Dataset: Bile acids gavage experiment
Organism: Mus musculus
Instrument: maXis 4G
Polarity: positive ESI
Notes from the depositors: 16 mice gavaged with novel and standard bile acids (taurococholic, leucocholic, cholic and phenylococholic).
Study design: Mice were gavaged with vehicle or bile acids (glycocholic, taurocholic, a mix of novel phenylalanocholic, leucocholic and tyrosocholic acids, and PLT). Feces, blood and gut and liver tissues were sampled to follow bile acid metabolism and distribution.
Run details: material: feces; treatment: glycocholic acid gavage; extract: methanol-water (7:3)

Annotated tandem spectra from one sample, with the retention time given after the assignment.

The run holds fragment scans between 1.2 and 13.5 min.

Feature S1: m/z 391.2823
peaks = [(105.0714, 60), (119.0860, 55, "C9H11+"), (121.1012, 44, "C9H13+"), (133.1024, 61, "C10H13+"), (135.1172, 52, "C10H15+"), (145.1014, 83, "C11H13+"), (147.1170, 100, "C11H15+"), (159.1162, 68, "C12H15+"), (161.1318, 89, "C12H17+"), (173.1290, 48), (185.1318, 58, "C14H17+"), (187.1475, 61, "C14H19+"), (199.1479, 69, "C15H19+"), (201.1635, 86, "C15H21+"), (213.1629, 54, "C16H21+"), (215.1797, 81, "C16H23+"), (309.2566, 58, "C23H33+"), (355.2607, 70)]
ID: Composition C24H39O4+; not identified further. Class: Steroids and steroid derivatives. Elutes at 5.7 min.

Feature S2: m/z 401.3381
peaks = [(109.0652, 6, "C7H9O+"), (109.0994, 6), (137.0601, 100, "C8H9O2+"), (145.0646, 7, "C10H9O+"), (149.0960, 11, "C10H13O+"), (151.0781, 11), (163.0736, 6), (166.0886, 6), (177.0904, 48, "C11H13O2+"), (192.1100, 6), (195.1424, 8), (219.0979, 6), (256.8553, 6), (311.3109, 5)]
ID: Composition C27H45O2+; not identified further. Class: Prenol lipids. Elutes at 8.7 min.
Structure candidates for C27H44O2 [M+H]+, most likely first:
  CC(=CCCC1(C)CCc2cc(O)cc(C)c2O1)CCCC(C)CCCC(C)C (0.30)
  something else (0.70)

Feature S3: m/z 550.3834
peaks = [(104.1061, 20, "C5H14NO+"), (116.0694, 9), (125.0014, 11), (137.0555, 5), (146.0094, 5), (166.0938, 5), (175.1546, 7), (184.0720, 100), (185.0753, 7), (201.1613, 7), (203.0788, 5), (231.0464, 6), (255.0217, 6), (279.0668, 6), (341.3055, 5, "C21H41O3+"), (506.2725, 7), (533.3765, 7), (550.3816, 14, "C28H57NO7P+ precursor")]
ID: [M+H]+ of LPC 20:1, C28H56NO7P (rule-based lipid annotation). The chain is known only by its carbons and double bonds. Elutes at 7.4 min.

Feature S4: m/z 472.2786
peaks = [(107.0496, 11, "C7H7O+"), (137.0598, 29, "C8H9O2+"), (179.0700, 7, "C10H11O3+"), (205.1345, 11, "C12H17N2O+"), (206.1169, 100, "C12H16NO2+"), (207.1196, 10), (220.1304, 11, "C8H18N3O4+"), (235.1437, 23, "C13H19N2O2+"), (236.1270, 94, "C13H18NO3+"), (237.1302, 11), (253.1534, 5), (276.2044, 5), (277.1890, 11), (294.2143, 5), (306.2151, 6), (307.1991, 13), (455.2540, 5, "C26H35N2O5+"), (472.2795, 12, "C26H38N3O5+ precursor")]
ID: Ion C26H38N3O5+, likely [M+H]+ of C26H37N3O5; structure open. Class: Phenols. Elutes at 3.5 min.
Structure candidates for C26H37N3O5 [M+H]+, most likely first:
  COc1cc(CCC(=O)NCCCN(CCCCN)C(=O)CCc2ccc(O)cc2)ccc1O (in silico) (0.12)
  COc1cc(CCC(=O)N(CCCCN)CCCNC(=O)CCc2ccc(O)cc2)ccc1O (in silico) (0.05)
  something else (0.83)

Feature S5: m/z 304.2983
peaks = [(91.0554, 100, "C7H7+"), (92.0495, 5, "C6H6N+"), (105.0707, 7, "C8H9+"), (114.0612, 5), (176.9929, 4), (212.2364, 44, "C14H30N+"), (213.2315, 5), (304.2957, 16)]
ID: Benzododecinium, CCCCCCCCCCCC[N+](C)(C)Cc1ccccc1 or a close isomer (C21H38N, [M]+). Class: Benzene and substituted derivatives. Elutes at 6.8 min.
Structure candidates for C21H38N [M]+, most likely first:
  Benzododecinium, CCCCCCCCCCCC[N+](C)(C)Cc1ccccc1 (0.96)
  something else (0.04)

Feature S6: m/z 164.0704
peaks = [(77.0406, 35), (78.0347, 11, "C5H4N+"), (91.0548, 100, "C7H7+"), (92.0595, 15), (93.0564, 25), (94.0320, 13), (94.0655, 59, "C6H8N+"), (101.0370, 14), (104.0493, 88, "C7H6N+"), (116.0493, 19, "C8H6N+"), (117.0585, 56, "C8H7N+•"), (118.0662, 43, "C8H8N+"), (119.0500, 19, "C8H7O+"), (122.0579, 41), (128.0471, 15), (129.0422, 13), (146.0583, 55), (164.0701, 19, "C9H10NO2+ precursor")]
ID: Composition C9H10NO2+; not identified further. Elutes at 3.3 min.

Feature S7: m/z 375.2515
peaks = [(95.0906, 10), (105.0675, 6), (107.0845, 6), (112.0504, 5), (113.0468, 6), (121.0959, 6), (123.0801, 7, "C8H11O+"), (123.1147, 7), (135.0771, 9), (135.1145, 6), (149.1317, 5), (151.0753, 100, "C9H11O2+"), (153.0832, 6), (176.0841, 7), (189.0647, 6), (191.1066, 25, "C12H15O2+"), (191.1430, 5, "C13H19O+"), (237.1370, 5)]
ID: Composition C23H35O4+; not identified further. Elutes at 7.0 min.

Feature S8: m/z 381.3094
peaks = [(105.0717, 33), (135.0811, 58, "C9H11O+"), (145.1001, 28), (147.0813, 21, "C10H11O+"), (149.0967, 25, "C10H13O+"), (151.0757, 72, "C9H11O2+"), (163.0748, 100, "C10H11O2+"), (163.1123, 23, "C11H15O+"), (164.0787, 20), (165.0916, 30, "C10H13O2+"), (175.1137, 31), (177.0906, 26, "C11H13O2+"), (247.2030, 18, "C12H27N2O3+"), (257.1903, 18), (275.2020, 44), (292.2279, 20, "C18H30NO2+"), (346.2735, 78, "C22H36NO2+"), (363.2973, 22)]
ID: Tentative composition C22H41N2O3+. Elutes at 5.3 min.

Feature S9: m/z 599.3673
peaks = [(146.0597, 52, "C9H8NO+"), (147.0636, 3), (174.0545, 43, "C10H8NO2+"), (175.0567, 3), (192.0655, 100, "C10H10NO3+"), (193.0676, 12), (194.0741, 3), (245.1530, 5, "C16H21O2+"), (259.1685, 3), (337.2472, 4), (355.2599, 48, "C19H35N2O4+"), (356.2639, 13), (373.2714, 2)]
ID: Ion C34H51N2O7+, likely [M+NH4]+ of C34H47NO7; structure open. Class: Steroids and steroid derivatives. Elutes at 6.3 min.
Structure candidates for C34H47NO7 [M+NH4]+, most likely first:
  CC(CCC(=O)O)C1CCC2C3C(O)CC4CC(OC(=O)CC5C(=O)Nc6ccccc65)CCC4(C)C3CC(O)C12C (in silico) (0.15)
  something else (0.85)

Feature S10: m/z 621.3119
peaks = [(116.0716, 13, "C5H10NO2+"), (120.0818, 11, "C8H10N+"), (218.1017, 100), (219.1039, 14), (234.1115, 5), (245.1113, 9, "C5H17N4O7+"), (252.1236, 9, "C13H18NO4+"), (263.1380, 36, "C14H19N2O3+"), (264.1410, 7), (311.1749, 10, "C19H23N2O2+"), (313.1767, 7, "C15H25N2O5+"), (320.1133, 5, "C16H18NO6+"), (331.1867, 82, "C15H27N2O6+"), (332.1895, 15), (339.1674, 6), (359.1811, 23, "C16H27N2O7+"), (477.9879, 7), (540.0046, 16)]
ID: Ion C30H45N4O10+, likely [M+H]+ of C30H44N4O10; structure open. Elutes at 4.0 min.

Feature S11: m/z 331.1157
peaks = [(107.0487, 16, "C7H7O+"), (131.0497, 14, "C9H7O+"), (145.0677, 18), (173.0596, 35, "C11H9O2+"), (179.0863, 31, "C14H11+"), (207.0799, 41, "C15H11O+"), (210.0670, 30, "C14H10O2+•"), (221.0949, 53), (225.0905, 100, "C15H13O2+"), (226.0936, 11), (231.0833, 13), (236.1244, 17), (249.0871, 76), (254.1988, 13), (267.1003, 61, "C17H15O3+"), (268.1089, 13, "C17H16O3+•"), (277.0846, 24, "C18H13O3+"), (295.0963, 18, "C18H15O4+")]
ID: Ion C18H19O6+, likely [M+H]+ of C18H18O6; structure open. Elutes at 4.1 min.

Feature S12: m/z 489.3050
peaks = [(86.0982, 19), (116.0712, 20, "C5H10NO2+"), (117.0725, 3), (120.0813, 52, "C8H10N+"), (121.0805, 4), (130.0988, 2), (155.1194, 2), (157.0607, 2), (175.1195, 4, "C6H15N4O2+"), (180.1035, 2), (201.1248, 2), (229.1532, 18), (230.1533, 2), (233.1634, 100), (234.1662, 12), (261.1585, 28, "C15H21N2O2+"), (262.1579, 5, "C19H20N+"), (487.3560, 4)]
ID: Ion C26H41N4O5+, likely [M+H]+ of C26H40N4O5; structure open. Class: Polypeptides. Elutes at 4.1 min.

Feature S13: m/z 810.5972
peaks = [(146.9816, 46, "C2H5NaO4P+"), (147.1021, 4), (164.9913, 5), (184.0722, 100), (185.0766, 7), (379.2811, 11, "C21H40NaO4+"), (455.3105, 3), (605.5510, 6), (623.5007, 5), (624.5077, 7, "C35H72NNaO4P+"), (627.5379, 13), (628.5312, 7, "C38H71NNaO4+"), (750.5599, 4), (751.5273, 19, "C41H77NaO8P+"), (752.5257, 5, "C40H76NNaO8P+"), (807.5659, 4), (808.6057, 5), (810.5995, 27, "C44H86NNaO8P+ precursor")]
ID: Composition C44H86NNaO8P+; not identified further. Class: Glycerophospholipids. Elutes at 8.4 min.

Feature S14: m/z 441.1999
peaks = [(117.0346, 5, "C8H5O+"), (145.0282, 47, "C9H5O2+"), (146.0309, 5), (149.0584, 6), (177.0543, 100, "C10H9O3+"), (178.0573, 11), (265.1553, 3, "C14H21N2O3+")]
ID: [M+H]+ of C24H28N2O6. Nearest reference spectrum Diferuloyl putrescine, c1(OC)cc(C=CC(=O)NCCCCNC(=O)C=Cc2ccc(O)c(OC)c2)ccc1O; the fit is partial, so an isomer is as likely. (Phenols). Elutes at 4.3 min.

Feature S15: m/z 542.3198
peaks = [(81.0724, 2), (86.0982, 5), (104.1081, 40, "C5H14NO+"), (105.1103, 3), (146.9818, 35, "C2H5NaO4P+"), (176.9891, 3), (337.2736, 16), (338.2791, 4), (439.2237, 2), (483.2460, 100, "C23H41NaO7P+"), (484.2502, 32), (485.2526, 4), (542.3207, 6, "C26H50NNaO7P+ precursor")]
ID: Ion C26H50NNaO7P+, likely [M+Na]+ of C26H50NO7P; structure open. Class: Glycerophospholipids. Elutes at 6.4 min.

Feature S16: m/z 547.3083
peaks = [(100.0756, 14, "C5H10NO+"), (116.0718, 26, "C5H10NO2+"), (120.0805, 20, "C8H10N+"), (144.1022, 5, "C7H14NO2+"), (146.0813, 100, "C6H12NO3+"), (147.0835, 4), (213.1579, 4), (233.1587, 3), (239.1743, 22, "C13H23N2O2+"), (240.1760, 5), (241.1530, 4), (259.1638, 63), (260.1652, 7), (263.1374, 41), (264.1404, 6), (267.1682, 8), (287.1586, 28, "C8H23N4O7+"), (288.1613, 4)]
ID: Composition C28H43N4O7+; not identified further. Elutes at 3.7 min.

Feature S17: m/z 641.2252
peaks = [(256.2090, 5), (321.1310, 6), (382.6746, 5), (411.0317, 6, "C22H10F3O3S+"), (426.2470, 5), (467.2684, 6), (484.2374, 6), (541.7701, 5), (542.1458, 5), (542.2491, 100), (543.2524, 23), (544.2505, 8), (558.2424, 9, "C34H34F2NO4+"), (561.2739, 5, "C34H36F3N2O2+")]
ID: Ion C34H36F3N2O5S+; neutral C34H35F3N2O5S, RDBE 17; structure open. Elutes at 13.4 min.

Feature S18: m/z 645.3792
peaks = [(171.1133, 37, "C8H15N2O2+"), (187.1447, 38, "C9H19N2O2+"), (197.1252, 15, "C5H17N4O4+"), (215.1380, 41), (227.1730, 19), (254.1486, 100), (255.1493, 16), (261.1426, 52), (268.1739, 13), (272.1590, 68, "C10H20N6O3+•"), (286.1813, 13, "C18H24NO2+"), (339.2403, 24), (357.2491, 29, "C17H33N4O4+"), (367.2349, 58), (368.2396, 13), (385.2449, 51), (480.3214, 14), (498.3280, 20)]
ID: Ion C29H53N6O10+, likely [M+H]+ of C29H52N6O10; structure open. Elutes at 3.3 min.

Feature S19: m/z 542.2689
peaks = [(120.0817, 39, "C8H10N+"), (169.1320, 35), (184.0587, 34), (187.1411, 72), (200.0894, 66, "C4H14N3O6+"), (215.1322, 30, "C14H17NO+•"), (218.1024, 99, "C9H16NO5+"), (231.1070, 29), (236.1139, 39, "C9H18NO6+"), (249.1225, 29, "C13H17N2O3+"), (251.1367, 37), (265.1530, 100), (279.1333, 44, "C14H19N2O4+"), (279.1669, 58), (295.1636, 80), (313.1749, 66, "C15H25N2O5+"), (331.1861, 44, "C15H27N2O6+"), (458.2256, 41, "C21H34N2O9+•")]
ID: Ion C25H40N3O10+, likely [M+H]+ of C25H39N3O10; structure open. Class: Carboxylic acids and derivatives. Elutes at 3.4 min.
Structure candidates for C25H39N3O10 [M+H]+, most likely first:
  CC(C)CC(NC(=O)C(NCC(=O)C(O)C(O)C(O)CO)C(C)O)C(=O)NC(Cc1ccccc1)C(=O)O (in silico) (0.18)
  CCC(C)C(NC(=O)C(NCC(=O)C(O)C(O)C(O)CO)C(C)O)C(=O)NC(Cc1ccccc1)C(=O)O (in silico) (0.03)
  something else (0.79)

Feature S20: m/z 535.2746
peaks = [(86.0994, 5), (112.0760, 4, "C6H10NO+"), (116.0711, 31, "C5H10NO2+"), (117.0744, 4), (120.0815, 20, "C8H10N+"), (130.0876, 5, "C6H12NO2+"), (132.0652, 42, "C5H10NO3+"), (136.0765, 5, "C8H10NO+"), (225.1603, 7, "C12H21N2O2+"), (227.1367, 3), (243.1699, 3), (245.1486, 100, "C11H21N2O4+"), (246.1510, 10), (253.1513, 5, "C8H21N4O5+"), (263.1386, 38, "C14H19N2O3+"), (264.1405, 6), (273.1423, 20, "C7H21N4O7+"), (274.1488, 4)]
ID: Composition C26H39N4O8+; not identified further. Class: Polypeptides. Elutes at 3.7 min.

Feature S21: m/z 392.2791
peaks = [(81.0696, 7, "C6H9+"), (95.0838, 6), (107.0858, 7, "C8H11+"), (116.1092, 7), (139.0639, 5), (151.0749, 100, "C9H11O2+"), (152.0756, 11), (169.0999, 7), (176.0841, 6), (177.0917, 7, "C11H13O2+"), (177.1203, 7), (191.1048, 23), (205.1259, 15), (218.0119, 6), (274.1682, 6), (358.2830, 6)]
ID: Composition C23H38NO4+; not identified further. Elutes at 7.0 min.

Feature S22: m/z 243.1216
peaks = [(91.0555, 100, "C7H7+"), (105.0711, 11, "C8H9+"), (107.0498, 29, "C7H7O+"), (107.0900, 10), (109.0607, 8), (117.0735, 16), (119.0852, 89, "C9H11+"), (120.0940, 12, "C9H12+•"), (128.0659, 15), (133.0640, 13, "C9H9O+"), (133.0997, 42), (135.0805, 16, "C9H11O+"), (137.0965, 48, "C9H13O+"), (138.0963, 8), (143.0814, 16), (145.1077, 9), (161.0954, 13, "C11H13O+"), (179.1053, 10)]
ID: Ion C12H19O5+, likely [M+H]+ of C12H18O5; structure open. Elutes at 3.5 min.

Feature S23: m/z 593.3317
peaks = [(124.0748, 2), (126.0263, 3), (180.1011, 44), (181.1050, 7), (199.1454, 2), (273.1590, 3), (299.1383, 3), (301.1530, 100), (302.1558, 14), (303.1660, 9, "C12H23N4O5+"), (335.2319, 3), (337.2502, 3), (462.2654, 5, "C29H36NO4+"), (466.2273, 2), (467.2273, 2), (478.2566, 2)]
ID: Ion C33H45N4O6+, likely [M+H]+ of C33H44N4O6; structure open. Class: Tetrapyrroles and derivatives. Elutes at 7.2 min.
Structure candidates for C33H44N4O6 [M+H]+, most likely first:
  Urobilinogen, CCC1=C(C)C(Cc2[nH]c(Cc3[nH]c(CC4NC(=O)C(C)=C4CC)c(C)c3CCC(=O)O)c(CCC(=O)O)c2C)NC1=O (0.45)
  something else (0.55)

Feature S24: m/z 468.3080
peaks = [(86.0928, 6), (91.0545, 7, "C7H7+"), (99.0439, 4), (104.1068, 29, "C5H14NO+"), (119.0838, 6), (124.9996, 13, "C2H6O4P+"), (145.0971, 5), (149.1318, 5, "C11H17+"), (159.1217, 8), (184.0750, 100), (185.0714, 5), (212.0953, 5), (235.1025, 4), (265.1872, 5), (275.2134, 4), (285.2401, 7), (430.3098, 5), (468.3060, 6, "C22H47NO7P+ precursor")]
ID: Lipid: LPC 14:0 (C22H46NO7P, [M+H]+). Elutes at 6.0 min.
